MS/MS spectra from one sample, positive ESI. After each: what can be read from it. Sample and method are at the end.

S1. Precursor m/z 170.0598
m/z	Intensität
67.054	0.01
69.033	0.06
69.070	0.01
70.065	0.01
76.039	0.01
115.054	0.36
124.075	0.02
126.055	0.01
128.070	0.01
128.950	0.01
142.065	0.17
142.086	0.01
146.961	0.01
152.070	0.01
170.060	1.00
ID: Composition C11H8NO+; not identified further. Estimated probability 1.00. RT 4.3 min.
Chance of each structure: 2H-indeno[1,2-c]pyrrol-4-one, O=C1c2ccccc2-c2c[nH]cc21 as [M+H]+ 0.06; Indoleacrylic acid, O=C(O)C=Cc1c[nH]c2ccccc12 as [M+H-H2O]+ 0.05; something else 0.89
Annotated peaks: m/z 170.060 C11H8NO+ (precursor); m/z 142.065 C10H8N+; m/z 115.054 C9H7+

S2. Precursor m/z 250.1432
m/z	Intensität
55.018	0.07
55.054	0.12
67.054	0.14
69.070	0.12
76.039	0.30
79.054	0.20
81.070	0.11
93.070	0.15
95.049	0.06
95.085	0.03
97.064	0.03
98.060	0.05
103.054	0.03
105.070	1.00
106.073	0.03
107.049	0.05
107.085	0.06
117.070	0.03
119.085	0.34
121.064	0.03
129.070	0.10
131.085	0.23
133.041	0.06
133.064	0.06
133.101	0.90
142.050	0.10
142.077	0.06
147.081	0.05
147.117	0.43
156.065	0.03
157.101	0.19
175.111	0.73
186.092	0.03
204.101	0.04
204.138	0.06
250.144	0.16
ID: Composition C14H20NO3+; not identified further. Estimated probability 1.00. RT 4.3 min.
Annotated peaks: m/z 250.144 C14H20NO3+ (precursor); m/z 204.138 C13H18NO+; m/z 175.111 C12H15O+; m/z 157.101 C12H13+; m/z 147.117 C11H15+; m/z 147.081 C10H11O+; m/z 142.050 C6H8NO3+; m/z 133.101 C10H13+; m/z 133.064 C9H9O+; m/z 131.085 C10H11+; m/z 129.070 C10H9+; m/z 119.085 C9H11+; m/z 107.085 C8H11+; m/z 107.049 C7H7O+; m/z 105.070 C8H9+; m/z 98.060 C5H8NO+; m/z 95.049 C6H7O+; m/z 93.070 C7H9+; m/z 81.070 C6H9+; m/z 79.054 C6H7+; m/z 76.039 C2H6NO2+; m/z 69.070 C5H9+; m/z 67.054 C5H7+; m/z 55.054 C4H7+; m/z 55.018 C3H3O+

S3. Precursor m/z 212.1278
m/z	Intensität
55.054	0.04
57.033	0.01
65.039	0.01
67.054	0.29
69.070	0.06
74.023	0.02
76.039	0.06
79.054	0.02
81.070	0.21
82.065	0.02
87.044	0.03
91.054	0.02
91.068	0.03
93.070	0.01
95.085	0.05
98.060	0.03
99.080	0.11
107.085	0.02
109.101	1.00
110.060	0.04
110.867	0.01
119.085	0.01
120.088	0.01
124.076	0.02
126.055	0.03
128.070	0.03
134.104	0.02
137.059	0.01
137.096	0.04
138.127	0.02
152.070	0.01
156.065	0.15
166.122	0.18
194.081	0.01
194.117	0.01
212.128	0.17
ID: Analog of FA 9:2; mass difference +57.0215, +C2H3NO. Ion C11H18NO3+, neutral C11H17NO3. Most simply a glycine residue added, position undetermined. Treat the relationship as a lead only. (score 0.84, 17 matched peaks). RT 4.3 min.
Annotated peaks: m/z 212.128 C11H18NO3+ (precursor); m/z 194.117 C11H16NO2+; m/z 166.122 C10H16NO+; m/z 156.065 C7H10NO3+; m/z 152.070 C8H10NO2+; m/z 137.096 C9H13O+; m/z 128.070 C6H10NO2+; m/z 124.076 C7H10NO+; m/z 119.085 C9H11+; m/z 109.101 C8H13+; m/z 107.085 C8H11+; m/z 99.080 C6H11O+; m/z 95.085 C7H11+; m/z 93.070 C7H9+; m/z 91.054 C7H7+; m/z 81.070 C6H9+; m/z 79.054 C6H7+; m/z 69.070 C5H9+; m/z 67.054 C5H7+; m/z 57.033 C3H5O+; m/z 55.054 C4H7+

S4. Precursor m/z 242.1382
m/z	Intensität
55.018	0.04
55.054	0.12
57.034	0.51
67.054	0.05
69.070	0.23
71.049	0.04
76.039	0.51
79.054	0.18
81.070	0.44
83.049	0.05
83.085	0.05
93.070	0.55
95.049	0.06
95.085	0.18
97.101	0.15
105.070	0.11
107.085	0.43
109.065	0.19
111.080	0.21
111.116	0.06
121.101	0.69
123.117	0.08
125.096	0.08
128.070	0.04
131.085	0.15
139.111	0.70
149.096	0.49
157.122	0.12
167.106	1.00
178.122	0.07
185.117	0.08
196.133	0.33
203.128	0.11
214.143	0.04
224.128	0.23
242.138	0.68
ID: Composition C12H20NO4+; not identified further. Likely class: Carboxylic acids and derivatives. Estimated probability 0.99. RT 4.4 min.
Annotated peaks: m/z 242.138 C12H20NO4+ (precursor); m/z 224.128 C12H18NO3+; m/z 214.143 C11H20NO3+; m/z 203.128 C10H19O4+; m/z 196.133 C11H18NO2+; m/z 185.117 C10H17O3+; m/z 178.122 C11H16NO+; m/z 167.106 C10H15O2+; m/z 157.122 C9H17O2+; m/z 149.096 C10H13O+; m/z 139.111 C9H15O+; m/z 131.085 C10H11+; m/z 128.070 C6H10NO2+; m/z 125.096 C8H13O+; m/z 123.117 C9H15+; m/z 121.101 C9H13+; m/z 111.116 C8H15+; m/z 111.080 C7H11O+; m/z 109.065 C7H9O+; m/z 107.085 C8H11+; m/z 105.070 C8H9+; m/z 97.101 C7H13+; m/z 95.085 C7H11+; m/z 95.049 C6H7O+; m/z 93.070 C7H9+; m/z 83.085 C6H11+; m/z 83.049 C5H7O+; m/z 81.070 C6H9+; m/z 79.054 C6H7+; m/z 76.039 C2H6NO2+; m/z 69.070 C5H9+; m/z 67.054 C5H7+; m/z 57.034 C3H5O+; m/z 55.054 C4H7+; m/z 55.018 C3H3O+

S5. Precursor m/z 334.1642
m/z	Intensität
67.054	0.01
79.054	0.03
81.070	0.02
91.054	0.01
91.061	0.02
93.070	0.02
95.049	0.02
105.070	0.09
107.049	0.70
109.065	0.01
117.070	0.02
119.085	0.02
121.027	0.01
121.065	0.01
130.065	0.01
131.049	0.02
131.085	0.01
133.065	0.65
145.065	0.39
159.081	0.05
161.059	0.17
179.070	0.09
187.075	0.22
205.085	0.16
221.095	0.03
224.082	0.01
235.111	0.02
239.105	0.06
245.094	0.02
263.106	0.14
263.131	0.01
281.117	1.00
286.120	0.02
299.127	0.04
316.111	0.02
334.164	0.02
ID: Ion C18H24NO5+, likely [M+NH4]+ of C18H20O5; structure open. Estimated probability 0.99. RT 4.4 min.
Annotated peaks: m/z 334.164 C18H24NO5+ (precursor); m/z 281.117 C18H17O3+; m/z 263.106 C18H15O2+; m/z 239.105 C16H15O2+; m/z 205.085 C12H13O3+; m/z 187.075 C12H11O2+; m/z 179.070 C10H11O3+; m/z 161.059 C10H9O2+; m/z 159.081 C11H11O+; m/z 145.065 C10H9O+; m/z 133.065 C9H9O+; m/z 107.049 C7H7O+; m/z 105.070 C8H9+

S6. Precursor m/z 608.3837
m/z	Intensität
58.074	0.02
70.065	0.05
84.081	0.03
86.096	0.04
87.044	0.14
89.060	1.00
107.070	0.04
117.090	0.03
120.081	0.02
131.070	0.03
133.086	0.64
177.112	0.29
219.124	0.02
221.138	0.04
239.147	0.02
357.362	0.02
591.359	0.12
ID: Tentative: HO-PEG13-OH (C26H54O14, [M+NH4]+), OCCOCCOCCOCCOCCOCCOCCOCCOCCOCCOCCOCCOCCO, or a close isomer. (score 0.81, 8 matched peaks). RT 4.4 min.
Annotated peaks: m/z 221.138 C10H21O5+; m/z 177.112 C8H17O4+; m/z 133.086 C6H13O3+; m/z 117.090 C6H13O2+; m/z 89.060 C4H9O2+; m/z 87.044 C4H7O2+

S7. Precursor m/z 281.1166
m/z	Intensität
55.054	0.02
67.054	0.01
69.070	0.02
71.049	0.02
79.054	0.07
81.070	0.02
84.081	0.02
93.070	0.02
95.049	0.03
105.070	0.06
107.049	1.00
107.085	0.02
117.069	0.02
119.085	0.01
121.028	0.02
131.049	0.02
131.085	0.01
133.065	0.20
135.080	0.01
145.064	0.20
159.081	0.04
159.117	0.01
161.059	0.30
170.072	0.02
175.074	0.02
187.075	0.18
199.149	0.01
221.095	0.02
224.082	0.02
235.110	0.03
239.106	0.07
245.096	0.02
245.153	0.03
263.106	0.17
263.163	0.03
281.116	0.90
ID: Composition C18H17O3+; not identified further. Estimated probability 1.00. May be an in-source fragment of S5. RT 4.4 min.
Annotated peaks: m/z 281.116 C18H17O3+ (precursor); m/z 263.106 C18H15O2+; m/z 239.106 C16H15O2+; m/z 187.075 C12H11O2+; m/z 161.059 C10H9O2+; m/z 145.064 C10H9O+; m/z 133.065 C9H9O+; m/z 107.049 C7H7O+; m/z 105.070 C8H9+; m/z 79.054 C6H7+

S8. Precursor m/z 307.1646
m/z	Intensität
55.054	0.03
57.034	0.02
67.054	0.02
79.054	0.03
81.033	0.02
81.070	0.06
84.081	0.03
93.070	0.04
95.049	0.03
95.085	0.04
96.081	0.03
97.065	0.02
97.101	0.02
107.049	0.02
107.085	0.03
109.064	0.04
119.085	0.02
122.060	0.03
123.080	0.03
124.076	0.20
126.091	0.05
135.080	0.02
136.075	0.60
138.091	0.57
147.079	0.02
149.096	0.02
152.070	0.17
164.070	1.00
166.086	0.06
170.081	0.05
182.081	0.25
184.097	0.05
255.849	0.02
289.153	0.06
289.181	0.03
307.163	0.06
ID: Ion formula probably C16H23N2O4+. Estimated probability 0.72. RT 4.4 min.
Annotated peaks: m/z 307.163 C16H23N2O4+ (precursor); m/z 184.097 C9H14NO3+; m/z 182.081 C9H12NO3+; m/z 170.081 C8H12NO3+; m/z 166.086 C9H12NO2+; m/z 164.070 C9H10NO2+; m/z 152.070 C8H10NO2+; m/z 138.091 C8H12NO+; m/z 136.075 C8H10NO+; m/z 126.091 C7H12NO+; m/z 124.076 C7H10NO+; m/z 95.085 C7H11+; m/z 93.070 C7H9+; m/z 81.070 C6H9+

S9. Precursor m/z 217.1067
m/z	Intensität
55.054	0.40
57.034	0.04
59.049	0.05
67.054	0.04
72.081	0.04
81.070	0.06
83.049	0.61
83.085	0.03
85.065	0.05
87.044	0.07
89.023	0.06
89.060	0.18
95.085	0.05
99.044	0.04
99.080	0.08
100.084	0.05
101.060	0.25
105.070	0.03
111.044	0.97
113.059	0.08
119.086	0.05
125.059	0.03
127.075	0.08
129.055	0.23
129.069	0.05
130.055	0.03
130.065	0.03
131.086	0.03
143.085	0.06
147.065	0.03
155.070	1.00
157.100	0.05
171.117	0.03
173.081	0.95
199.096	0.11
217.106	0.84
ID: Composition C10H17O5+; not identified further. Estimated probability 0.90. RT 4.4 min.
Annotated peaks: m/z 217.106 C10H17O5+ (precursor); m/z 199.096 C10H15O4+; m/z 173.081 C8H13O4+; m/z 155.070 C8H11O3+; m/z 129.055 C6H9O3+; m/z 127.075 C7H11O2+; m/z 119.086 C9H11+; m/z 113.059 C6H9O2+; m/z 111.044 C6H7O2+; m/z 101.060 C5H9O2+; m/z 99.080 C6H11O+; m/z 95.085 C7H11+; m/z 89.060 C4H9O2+; m/z 89.023 C3H5O3+; m/z 87.044 C4H7O2+; m/z 85.065 C5H9O+; m/z 83.049 C5H7O+; m/z 81.070 C6H9+; m/z 59.049 C3H7O+; m/z 57.034 C3H5O+; m/z 55.054 C4H7+

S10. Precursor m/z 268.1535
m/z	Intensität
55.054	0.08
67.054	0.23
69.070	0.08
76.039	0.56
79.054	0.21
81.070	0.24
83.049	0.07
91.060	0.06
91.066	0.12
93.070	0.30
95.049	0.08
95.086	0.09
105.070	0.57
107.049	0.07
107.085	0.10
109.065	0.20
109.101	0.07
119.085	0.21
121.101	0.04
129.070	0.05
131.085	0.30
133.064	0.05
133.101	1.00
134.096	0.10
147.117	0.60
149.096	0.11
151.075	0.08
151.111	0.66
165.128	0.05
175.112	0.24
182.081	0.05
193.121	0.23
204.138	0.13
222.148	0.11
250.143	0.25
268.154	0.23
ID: Ion C14H22NO4+, likely [M+H]+ of C14H21NO4; structure open. Likely class: Carboxylic acids and derivatives. Estimated probability 0.90. RT 4.4 min.
Chance of each structure for C14H21NO4 [M+H]+: CCC=CCC1C(=O)CCC1CC(=O)NCC(=O)O (in silico) 0.20; something else 0.80
Annotated peaks: m/z 268.154 C14H22NO4+ (precursor); m/z 250.143 C14H20NO3+; m/z 222.148 C13H20NO2+; m/z 204.138 C13H18NO+; m/z 193.121 C12H17O2+; m/z 182.081 C9H12NO3+; m/z 175.112 C12H15O+; m/z 165.128 C11H17O+; m/z 151.111 C10H15O+; m/z 151.075 C9H11O2+; m/z 149.096 C10H13O+; m/z 147.117 C11H15+; m/z 134.096 C9H12N+; m/z 133.101 C10H13+; m/z 133.064 C9H9O+; m/z 131.085 C10H11+; m/z 129.070 C10H9+; m/z 121.101 C9H13+; m/z 119.085 C9H11+; m/z 109.101 C8H13+; m/z 109.065 C7H9O+; m/z 107.085 C8H11+; m/z 107.049 C7H7O+; m/z 105.070 C8H9+; m/z 95.086 C7H11+; m/z 95.049 C6H7O+; m/z 93.070 C7H9+; m/z 83.049 C5H7O+; m/z 81.070 C6H9+; m/z 79.054 C6H7+; m/z 76.039 C2H6NO2+; m/z 69.070 C5H9+; m/z 67.054 C5H7+; m/z 55.054 C4H7+

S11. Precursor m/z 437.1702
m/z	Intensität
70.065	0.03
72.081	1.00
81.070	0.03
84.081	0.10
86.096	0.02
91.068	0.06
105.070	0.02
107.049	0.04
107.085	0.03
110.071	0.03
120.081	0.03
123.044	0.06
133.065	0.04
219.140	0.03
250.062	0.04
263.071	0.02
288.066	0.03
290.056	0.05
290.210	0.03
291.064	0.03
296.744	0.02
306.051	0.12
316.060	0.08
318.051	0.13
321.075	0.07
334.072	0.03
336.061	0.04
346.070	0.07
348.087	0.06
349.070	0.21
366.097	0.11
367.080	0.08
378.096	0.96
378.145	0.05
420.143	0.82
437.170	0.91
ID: Ion formula probably C24H25N2O6+. Estimated probability 0.88. RT 4.4 min.
Annotated peaks: m/z 437.170 C24H25N2O6+ (precursor); m/z 420.143 C24H22NO6+; m/z 378.096 C21H16NO6+; m/z 366.097 C20H16NO6+; m/z 349.070 C20H13O6+; m/z 348.087 C20H14NO5+; m/z 321.075 C19H13O5+; m/z 318.051 C19H10O5+•; m/z 123.044 C7H7O2+; m/z 107.049 C7H7O+; m/z 84.081 C5H10N+; m/z 72.081 C4H10N+

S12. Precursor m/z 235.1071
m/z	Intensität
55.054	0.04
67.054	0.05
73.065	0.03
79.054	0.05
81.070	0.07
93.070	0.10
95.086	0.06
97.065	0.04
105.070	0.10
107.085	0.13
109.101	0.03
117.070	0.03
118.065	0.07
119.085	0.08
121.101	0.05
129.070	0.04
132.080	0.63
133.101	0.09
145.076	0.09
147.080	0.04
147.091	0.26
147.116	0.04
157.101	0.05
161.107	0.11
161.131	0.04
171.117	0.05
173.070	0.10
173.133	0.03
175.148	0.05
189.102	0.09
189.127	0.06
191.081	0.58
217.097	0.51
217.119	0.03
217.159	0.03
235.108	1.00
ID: Composition C12H15N2O3+; not identified further. Estimated probability 0.99. RT 4.4 min.
Annotated peaks: m/z 235.108 C12H15N2O3+ (precursor); m/z 217.097 C12H13N2O2+; m/z 191.081 C10H11N2O2+; m/z 189.102 C11H13N2O+; m/z 173.070 C10H9N2O+; m/z 161.107 C10H13N2+; m/z 147.116 C11H15+; m/z 147.091 C9H11N2+; m/z 147.080 C10H11O+; m/z 145.076 C9H9N2+; m/z 133.101 C10H13+; m/z 132.080 C9H10N+; m/z 129.070 C10H9+; m/z 121.101 C9H13+; m/z 119.085 C9H11+; m/z 118.065 C8H8N+; m/z 117.070 C9H9+; m/z 109.101 C8H13+; m/z 107.085 C8H11+; m/z 105.070 C8H9+; m/z 97.065 C6H9O+; m/z 95.086 C7H11+; m/z 93.070 C7H9+; m/z 81.070 C6H9+; m/z 79.054 C6H7+; m/z 73.065 C4H9O+; m/z 67.054 C5H7+; m/z 55.054 C4H7+

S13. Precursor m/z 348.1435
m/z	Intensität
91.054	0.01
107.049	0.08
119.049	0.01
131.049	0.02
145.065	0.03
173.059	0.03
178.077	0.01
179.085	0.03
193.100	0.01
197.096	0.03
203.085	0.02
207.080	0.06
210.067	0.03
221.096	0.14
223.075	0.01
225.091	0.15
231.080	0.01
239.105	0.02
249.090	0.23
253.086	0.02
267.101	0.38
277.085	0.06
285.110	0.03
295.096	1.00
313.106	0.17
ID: Composition C18H22NO6+; not identified further. Estimated probability 0.99. RT 4.5 min.
Annotated peaks: m/z 313.106 C18H17O5+; m/z 295.096 C18H15O4+; m/z 277.085 C18H13O3+; m/z 267.101 C17H15O3+; m/z 249.090 C17H13O2+; m/z 225.091 C15H13O2+; m/z 221.096 C16H13O+; m/z 207.080 C15H11O+; m/z 107.049 C7H7O+

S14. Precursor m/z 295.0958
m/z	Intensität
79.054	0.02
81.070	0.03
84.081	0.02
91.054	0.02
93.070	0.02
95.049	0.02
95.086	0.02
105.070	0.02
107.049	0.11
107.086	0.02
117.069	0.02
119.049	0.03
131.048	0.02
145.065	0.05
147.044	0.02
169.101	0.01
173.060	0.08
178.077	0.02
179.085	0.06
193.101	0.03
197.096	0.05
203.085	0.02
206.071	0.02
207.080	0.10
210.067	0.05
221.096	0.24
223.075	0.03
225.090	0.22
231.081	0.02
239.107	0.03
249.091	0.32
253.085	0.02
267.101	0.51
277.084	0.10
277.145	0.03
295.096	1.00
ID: Composition C18H15O4+; not identified further. Estimated probability 1.00. RT 4.5 min.
Annotated peaks: m/z 295.096 C18H15O4+ (precursor); m/z 267.101 C17H15O3+; m/z 249.091 C17H13O2+; m/z 239.107 C16H15O2+; m/z 225.090 C15H13O2+; m/z 223.075 C15H11O2+; m/z 221.096 C16H13O+; m/z 210.067 C14H10O2+•; m/z 207.080 C15H11O+; m/z 203.085 C16H11+; m/z 197.096 C14H13O+; m/z 193.101 C15H13+; m/z 179.085 C14H11+; m/z 173.060 C11H9O2+; m/z 145.065 C10H9O+; m/z 119.049 C8H7O+; m/z 107.049 C7H7O+; m/z 81.070 C6H9+; m/z 79.054 C6H7+

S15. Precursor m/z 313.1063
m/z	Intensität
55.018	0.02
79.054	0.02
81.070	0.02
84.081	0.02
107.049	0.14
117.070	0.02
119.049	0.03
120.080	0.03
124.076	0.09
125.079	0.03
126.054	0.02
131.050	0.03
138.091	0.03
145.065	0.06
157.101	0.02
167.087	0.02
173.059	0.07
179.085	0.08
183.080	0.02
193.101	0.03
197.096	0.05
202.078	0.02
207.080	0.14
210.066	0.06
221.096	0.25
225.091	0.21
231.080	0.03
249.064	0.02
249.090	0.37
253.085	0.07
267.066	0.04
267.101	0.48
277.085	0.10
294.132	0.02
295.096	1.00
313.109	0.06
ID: Composition C18H17O5+; not identified further. Estimated probability 1.00. RT 4.5 min.
Annotated peaks: m/z 313.109 C18H17O5+ (precursor); m/z 295.096 C18H15O4+; m/z 277.085 C18H13O3+; m/z 267.101 C17H15O3+; m/z 253.085 C16H13O3+; m/z 249.090 C17H13O2+; m/z 225.091 C15H13O2+; m/z 221.096 C16H13O+; m/z 207.080 C15H11O+; m/z 197.096 C14H13O+; m/z 179.085 C14H11+; m/z 173.059 C11H9O2+; m/z 145.065 C10H9O+; m/z 107.049 C7H7O+

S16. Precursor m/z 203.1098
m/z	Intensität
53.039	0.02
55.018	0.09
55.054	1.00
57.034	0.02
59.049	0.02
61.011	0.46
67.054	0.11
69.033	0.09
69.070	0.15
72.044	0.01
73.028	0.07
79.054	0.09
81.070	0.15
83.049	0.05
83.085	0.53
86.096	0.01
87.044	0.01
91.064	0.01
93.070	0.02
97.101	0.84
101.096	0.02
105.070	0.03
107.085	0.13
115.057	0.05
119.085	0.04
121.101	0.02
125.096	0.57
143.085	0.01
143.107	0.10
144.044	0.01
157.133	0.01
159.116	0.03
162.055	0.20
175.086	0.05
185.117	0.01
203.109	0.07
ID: Composition C10H19O2S+; not identified further. Estimated probability 0.98. RT 4.5 min.
Annotated peaks: m/z 203.109 C10H19O2S+ (precursor); m/z 143.107 C8H15O2+; m/z 125.096 C8H13O+; m/z 119.085 C9H11+; m/z 115.057 C6H11S+; m/z 107.085 C8H11+; m/z 97.101 C7H13+; m/z 83.085 C6H11+; m/z 83.049 C5H7O+; m/z 81.070 C6H9+; m/z 79.054 C6H7+; m/z 73.028 C3H5O2+; m/z 69.070 C5H9+; m/z 69.033 C4H5O+; m/z 67.054 C5H7+; m/z 61.011 C2H5S+; m/z 55.054 C4H7+; m/z 55.018 C3H3O+

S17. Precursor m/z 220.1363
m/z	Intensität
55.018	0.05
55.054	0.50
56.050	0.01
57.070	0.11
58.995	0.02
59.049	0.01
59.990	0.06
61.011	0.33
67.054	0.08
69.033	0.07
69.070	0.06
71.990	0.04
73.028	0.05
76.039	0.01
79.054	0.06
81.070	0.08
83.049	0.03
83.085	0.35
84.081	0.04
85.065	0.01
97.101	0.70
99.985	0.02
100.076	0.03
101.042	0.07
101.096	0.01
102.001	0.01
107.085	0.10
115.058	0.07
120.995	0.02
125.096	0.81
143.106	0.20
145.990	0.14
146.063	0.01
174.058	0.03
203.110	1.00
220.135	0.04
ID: Composition C10H22NO2S+; not identified further. Estimated probability 0.96. RT 4.5 min.
Annotated peaks: m/z 220.135 C10H22NO2S+ (precursor); m/z 203.110 C10H19O2S+; m/z 143.106 C8H15O2+; m/z 125.096 C8H13O+; m/z 115.058 C6H11S+; m/z 107.085 C8H11+; m/z 101.042 C5H9S+; m/z 97.101 C7H13+; m/z 84.081 C5H10N+; m/z 83.085 C6H11+; m/z 81.070 C6H9+; m/z 79.054 C6H7+; m/z 73.028 C3H5O2+; m/z 69.070 C5H9+; m/z 69.033 C4H5O+; m/z 67.054 C5H7+; m/z 61.011 C2H5S+; m/z 59.990 CH2NS+; m/z 57.070 C4H9+; m/z 55.054 C4H7+; m/z 55.018 C3H3O+

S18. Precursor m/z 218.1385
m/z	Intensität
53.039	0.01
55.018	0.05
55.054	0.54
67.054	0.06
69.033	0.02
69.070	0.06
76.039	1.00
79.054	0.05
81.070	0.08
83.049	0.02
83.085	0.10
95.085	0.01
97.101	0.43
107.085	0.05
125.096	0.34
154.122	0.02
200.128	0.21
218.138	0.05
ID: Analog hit: 3-hydroxynonanoyl glycine | CCCCCCC(O)CC(=O)NCC(=O)O | [M+H]+ | delta -14.0157 | -CH2. Ion C10H20NO4+, neutral C10H19NO4. Most simply one CH2 fewer (demethylated form or lower homolog), position undetermined. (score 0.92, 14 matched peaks). RT 4.5 min.
Annotated peaks: m/z 218.138 C10H20NO4+ (precursor); m/z 200.128 C10H18NO3+; m/z 154.122 C9H16NO+; m/z 125.096 C8H13O+; m/z 107.085 C8H11+; m/z 97.101 C7H13+; m/z 95.085 C7H11+; m/z 83.085 C6H11+; m/z 83.049 C5H7O+; m/z 81.070 C6H9+; m/z 79.054 C6H7+; m/z 76.039 C2H6NO2+; m/z 69.070 C5H9+; m/z 69.033 C4H5O+; m/z 67.054 C5H7+; m/z 55.054 C4H7+; m/z 55.018 C3H3O+; m/z 53.039 C4H5+

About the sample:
Organism: Mus musculus
MS platform: Q Exactive
Material: feces
Extract: 70% methanol
Genotype: wild type
Data set: BAAT knockout mouse metabolome
